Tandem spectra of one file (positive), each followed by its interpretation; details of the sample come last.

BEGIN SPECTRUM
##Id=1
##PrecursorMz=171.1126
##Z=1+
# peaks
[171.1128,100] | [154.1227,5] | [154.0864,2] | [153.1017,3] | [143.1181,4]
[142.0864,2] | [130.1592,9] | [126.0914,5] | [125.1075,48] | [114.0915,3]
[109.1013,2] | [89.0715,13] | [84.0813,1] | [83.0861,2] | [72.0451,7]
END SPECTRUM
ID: Ion formula C8H15N2O2+; adduct and structure open. Eluted at 1576 s. Collision energy 35.

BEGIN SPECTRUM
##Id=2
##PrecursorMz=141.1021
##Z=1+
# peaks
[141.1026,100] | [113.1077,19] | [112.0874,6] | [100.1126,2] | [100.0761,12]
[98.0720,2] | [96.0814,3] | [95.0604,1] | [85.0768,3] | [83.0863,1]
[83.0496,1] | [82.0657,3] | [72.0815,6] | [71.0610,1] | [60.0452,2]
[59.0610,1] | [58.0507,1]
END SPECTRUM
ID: Ion formula C7H13N2O+; adduct and structure open. Eluted at 1576 s. Collision energy 35.

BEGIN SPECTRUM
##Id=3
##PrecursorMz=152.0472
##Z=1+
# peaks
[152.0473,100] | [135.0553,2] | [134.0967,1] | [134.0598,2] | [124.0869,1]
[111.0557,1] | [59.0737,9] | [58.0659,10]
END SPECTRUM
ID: Ion formula C6H11KNO+; adduct and structure open. This ion alone may not settle the call. Eluted at 1580 s. Collision energy 35.

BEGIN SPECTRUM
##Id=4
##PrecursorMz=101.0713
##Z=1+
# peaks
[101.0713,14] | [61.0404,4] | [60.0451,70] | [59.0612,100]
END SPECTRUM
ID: Ion formula C4H9N2O+; adduct and structure open. Eluted at 1586 s. Collision energy 35.

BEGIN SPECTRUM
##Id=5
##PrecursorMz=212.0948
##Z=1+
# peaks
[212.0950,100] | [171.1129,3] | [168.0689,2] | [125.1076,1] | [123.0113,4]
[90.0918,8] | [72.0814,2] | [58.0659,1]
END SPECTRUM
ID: Ion formula C7H18NO4S+; adduct and structure open. Likely class: Organic sulfonic acids and derivatives. Eluted at 1587 s. Collision energy 35.
Possible structures for C7H17NO4S [M+H]+ (probability): C[N+](C)(CCO)CCCS(=O)(=O)[O-] (0.30); something else (0.70)

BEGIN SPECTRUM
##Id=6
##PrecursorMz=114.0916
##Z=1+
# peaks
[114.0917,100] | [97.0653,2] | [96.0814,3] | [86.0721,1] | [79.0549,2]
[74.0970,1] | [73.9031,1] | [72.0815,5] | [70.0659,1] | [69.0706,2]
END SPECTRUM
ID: Ion formula C6H12NO+; adduct and structure open. Eluted at 1590 s. Collision energy 35.

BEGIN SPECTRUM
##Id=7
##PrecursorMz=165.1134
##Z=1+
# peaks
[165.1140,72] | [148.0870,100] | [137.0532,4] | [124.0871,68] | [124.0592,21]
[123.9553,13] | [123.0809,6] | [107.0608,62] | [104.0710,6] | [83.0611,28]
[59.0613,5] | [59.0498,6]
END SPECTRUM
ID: Ion formula C8H13N4+; adduct and structure open. Eluted at 1591 s. Collision energy 35.

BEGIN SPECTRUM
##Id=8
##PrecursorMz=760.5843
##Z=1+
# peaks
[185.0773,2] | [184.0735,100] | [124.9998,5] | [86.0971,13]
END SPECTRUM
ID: phosphatidylcholine; PC 34:1; C42H82NO8P; [M+H]+. Eluted at 1592 s. Collision energy 35.

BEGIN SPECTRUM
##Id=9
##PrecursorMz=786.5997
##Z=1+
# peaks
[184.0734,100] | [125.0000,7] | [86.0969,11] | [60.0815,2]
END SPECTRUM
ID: PC 36:2, C44H84NO8P, [M+H]+; phosphatidylcholine by its class-specific fragments. Eluted at 1592 s. Collision energy 35.

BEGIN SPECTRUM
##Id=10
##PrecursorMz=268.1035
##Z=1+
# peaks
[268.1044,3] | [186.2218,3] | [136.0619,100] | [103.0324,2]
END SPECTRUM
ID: Ion formula C10H14N5O4+; adduct and structure open. Eluted at 1594 s. Collision energy 35.
Possible structures for C10H13N5O4 [M+H]+ (probability): Adenosine, Nc1ncnc2c1ncn2C1OC(CO)C(O)C1O (0.27); 2-(6-aminopurin-9-yl)-5-methoxyoxolane-3,4-diol, COC1OC(n2cnc3c(N)ncnc32)C(O)C1O (0.04); 2-(hydroxymethyl)-5-(2-imino-1H-purin-9-yl)oxolane-3,4-diol, N=c1nc2c(c[nH]1)ncn2C1OC(CO)C(O)C1O (0.04); something else (0.65)

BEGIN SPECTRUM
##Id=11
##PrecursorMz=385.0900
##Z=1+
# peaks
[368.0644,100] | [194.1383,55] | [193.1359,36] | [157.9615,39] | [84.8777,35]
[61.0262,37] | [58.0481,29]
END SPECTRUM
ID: No annotation. Eluted at 1596 s. Collision energy 35.

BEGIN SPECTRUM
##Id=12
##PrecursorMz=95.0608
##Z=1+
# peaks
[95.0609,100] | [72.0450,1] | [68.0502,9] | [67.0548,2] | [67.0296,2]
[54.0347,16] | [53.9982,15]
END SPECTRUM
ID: Ion formula C5H7N2+; adduct and structure open. Eluted at 1598 s. Collision energy 35.

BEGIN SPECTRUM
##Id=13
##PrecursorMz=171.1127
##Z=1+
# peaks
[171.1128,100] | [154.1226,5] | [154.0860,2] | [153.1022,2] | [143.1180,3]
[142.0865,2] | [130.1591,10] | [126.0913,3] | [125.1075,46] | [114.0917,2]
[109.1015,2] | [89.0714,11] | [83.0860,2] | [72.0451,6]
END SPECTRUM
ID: Ion formula C8H15N2O2+; adduct and structure open. Eluted at 1599 s. Collision energy 35.

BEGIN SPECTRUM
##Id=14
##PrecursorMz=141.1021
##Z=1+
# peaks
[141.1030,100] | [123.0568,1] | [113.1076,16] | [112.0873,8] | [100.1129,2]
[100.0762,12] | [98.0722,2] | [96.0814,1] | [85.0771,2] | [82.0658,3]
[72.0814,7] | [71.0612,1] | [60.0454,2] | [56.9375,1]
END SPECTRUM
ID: Ion formula C7H13N2O+; adduct and structure open. Eluted at 1599 s. Collision energy 35.

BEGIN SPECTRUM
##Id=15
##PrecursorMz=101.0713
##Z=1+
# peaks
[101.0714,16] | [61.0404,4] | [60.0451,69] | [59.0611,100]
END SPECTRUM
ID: Ion formula C4H9N2O+; adduct and structure open. Eluted at 1608 s. Collision energy 35.

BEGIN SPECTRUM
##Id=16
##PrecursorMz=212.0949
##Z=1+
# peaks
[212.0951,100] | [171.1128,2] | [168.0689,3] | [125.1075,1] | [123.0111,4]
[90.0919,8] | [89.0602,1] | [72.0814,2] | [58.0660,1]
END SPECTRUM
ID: Ion formula C7H18NO4S+; adduct and structure open. Likely class: Organic sulfonic acids and derivatives. Eluted at 1609 s. Collision energy 35.
Possible structures for C7H17NO4S [M+H]+ (probability): C[N+](C)(CCO)CCCS(=O)(=O)[O-] (0.30); something else (0.70)

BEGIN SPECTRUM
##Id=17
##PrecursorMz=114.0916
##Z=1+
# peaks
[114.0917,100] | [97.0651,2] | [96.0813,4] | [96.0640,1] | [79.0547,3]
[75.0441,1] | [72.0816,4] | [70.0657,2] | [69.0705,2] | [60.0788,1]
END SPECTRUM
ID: Ion formula C6H12NO+; adduct and structure open. Eluted at 1611 s. Collision energy 35.

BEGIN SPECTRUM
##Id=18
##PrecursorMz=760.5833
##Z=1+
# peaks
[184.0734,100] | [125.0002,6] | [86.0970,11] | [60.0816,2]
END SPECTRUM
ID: Level 3: PC 34:1 | C42H82NO8P | [M+H]+. Eluted at 1613 s. Collision energy 35.

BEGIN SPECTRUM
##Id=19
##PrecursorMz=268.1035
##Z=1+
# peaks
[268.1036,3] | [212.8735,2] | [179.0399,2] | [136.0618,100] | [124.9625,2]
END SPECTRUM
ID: Ion formula C10H14N5O4+; adduct and structure open. Eluted at 1615 s. Collision energy 35.
Possible structures for C10H13N5O4 [M+H]+ (probability): Adenosine, Nc1ncnc2c1ncn2C1OC(CO)C(O)C1O (0.27); 2-(hydroxymethyl)-5-(2-imino-1H-purin-9-yl)oxolane-3,4-diol, N=c1nc2c(c[nH]1)ncn2C1OC(CO)C(O)C1O (0.04); something else (0.69)

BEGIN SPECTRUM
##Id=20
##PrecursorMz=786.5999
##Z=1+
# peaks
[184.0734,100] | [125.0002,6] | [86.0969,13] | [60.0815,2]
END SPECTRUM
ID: phosphatidylcholine; PC 36:2; C44H84NO8P; [M+H]+. Only the total of carbons and double bonds is known. Eluted at 1615 s. Collision energy 35.

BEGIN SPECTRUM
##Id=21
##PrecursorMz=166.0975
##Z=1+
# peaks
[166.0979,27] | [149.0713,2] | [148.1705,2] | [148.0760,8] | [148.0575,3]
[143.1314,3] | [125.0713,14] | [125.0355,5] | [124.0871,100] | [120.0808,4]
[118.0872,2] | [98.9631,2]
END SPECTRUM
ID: Likely formula C8H11N3O ([M+H]+, ion C8H12N3O+). Likely class: Organonitrogen compounds. Eluted at 1617 s. Collision energy 35.
Possible structures for C8H11N3O [M+H]+ (probability): N-(2,5-dimethylpyrimidin-4-yl)acetamide, CC(=O)Nc1nc(C)ncc1C (in silico) (0.08); N-(2,6-dimethylpyrimidin-4-yl)acetamide, CC(=O)Nc1cc(C)nc(C)n1 (in silico) (0.06); N-(4,6-dimethylpyrimidin-2-yl)acetamide, CC(=O)Nc1nc(C)cc(C)n1 (0.06); something else (0.80)

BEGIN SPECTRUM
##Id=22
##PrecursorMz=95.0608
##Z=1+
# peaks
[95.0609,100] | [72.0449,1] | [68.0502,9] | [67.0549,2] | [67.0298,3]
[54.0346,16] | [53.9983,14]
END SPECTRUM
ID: Ion formula C5H7N2+; adduct and structure open. Eluted at 1619 s. Collision energy 35.

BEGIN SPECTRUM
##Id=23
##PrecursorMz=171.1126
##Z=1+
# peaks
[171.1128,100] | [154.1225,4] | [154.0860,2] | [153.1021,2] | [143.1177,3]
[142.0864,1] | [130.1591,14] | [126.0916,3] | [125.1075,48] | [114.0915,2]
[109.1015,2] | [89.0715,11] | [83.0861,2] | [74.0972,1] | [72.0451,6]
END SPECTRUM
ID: Ion formula C8H15N2O2+; adduct and structure open. Eluted at 1621 s. Collision energy 35.

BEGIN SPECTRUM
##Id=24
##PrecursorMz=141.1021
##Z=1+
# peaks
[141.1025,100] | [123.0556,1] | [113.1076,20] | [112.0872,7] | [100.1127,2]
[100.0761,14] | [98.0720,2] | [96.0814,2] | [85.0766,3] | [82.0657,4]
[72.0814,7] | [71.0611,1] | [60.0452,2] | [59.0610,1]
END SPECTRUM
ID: Ion formula C7H13N2O+; adduct and structure open. Eluted at 1621 s. Collision energy 35.

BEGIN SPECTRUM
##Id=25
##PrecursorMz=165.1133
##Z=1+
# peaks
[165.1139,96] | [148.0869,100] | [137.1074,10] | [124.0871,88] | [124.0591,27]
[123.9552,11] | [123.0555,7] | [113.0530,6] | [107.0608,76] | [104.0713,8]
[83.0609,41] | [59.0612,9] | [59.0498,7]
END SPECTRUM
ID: Ion formula C8H13N4+; adduct and structure open. Eluted at 1625 s. Collision energy 35.

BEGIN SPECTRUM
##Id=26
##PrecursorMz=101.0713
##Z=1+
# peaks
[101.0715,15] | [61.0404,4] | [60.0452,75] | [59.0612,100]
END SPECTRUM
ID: Ion formula C4H9N2O+; adduct and structure open. Eluted at 1629 s. Collision energy 35.

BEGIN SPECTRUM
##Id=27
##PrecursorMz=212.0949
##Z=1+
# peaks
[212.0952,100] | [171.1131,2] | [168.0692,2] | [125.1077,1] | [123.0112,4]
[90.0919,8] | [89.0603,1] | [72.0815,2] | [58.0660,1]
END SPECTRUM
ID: Ion formula C7H18NO4S+; adduct and structure open. Likely class: Organic sulfonic acids and derivatives. Eluted at 1631 s. Collision energy 35.
Possible structures for C7H17NO4S [M+H]+ (probability): C[N+](C)(CCO)CCCS(=O)(=O)[O-] (0.30); something else (0.70)

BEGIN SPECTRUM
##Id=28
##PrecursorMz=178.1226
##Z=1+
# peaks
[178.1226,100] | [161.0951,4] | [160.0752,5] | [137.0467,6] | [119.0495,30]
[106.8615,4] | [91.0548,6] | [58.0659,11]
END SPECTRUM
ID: Ion formula C11H16NO+; adduct and structure open. Eluted at 1631 s. Collision energy 35.
Possible structures for C11H16NO [M]+ (probability): (3-formylphenyl)methyl-trimethylazanium, C[N+](C)(C)Cc1cccc(C=O)c1 (0.17); (2-formylphenyl)methyl-trimethylazanium, C[N+](C)(C)Cc1ccccc1C=O (0.17); trimethyl(phenacyl)azanium, C[N+](C)(C)CC(=O)c1ccccc1 (0.16); (4-formylphenyl)methyl-trimethylazanium, C[N+](C)(C)Cc1ccc(C=O)cc1 (0.04); something else (0.46)

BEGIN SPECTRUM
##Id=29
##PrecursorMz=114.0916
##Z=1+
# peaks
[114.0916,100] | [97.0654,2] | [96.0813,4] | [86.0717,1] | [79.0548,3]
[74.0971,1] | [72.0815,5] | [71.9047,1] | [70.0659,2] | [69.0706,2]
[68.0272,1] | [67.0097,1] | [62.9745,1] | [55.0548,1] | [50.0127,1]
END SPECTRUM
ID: Ion formula C6H12NO+; adduct and structure open. Eluted at 1633 s. Collision energy 35.
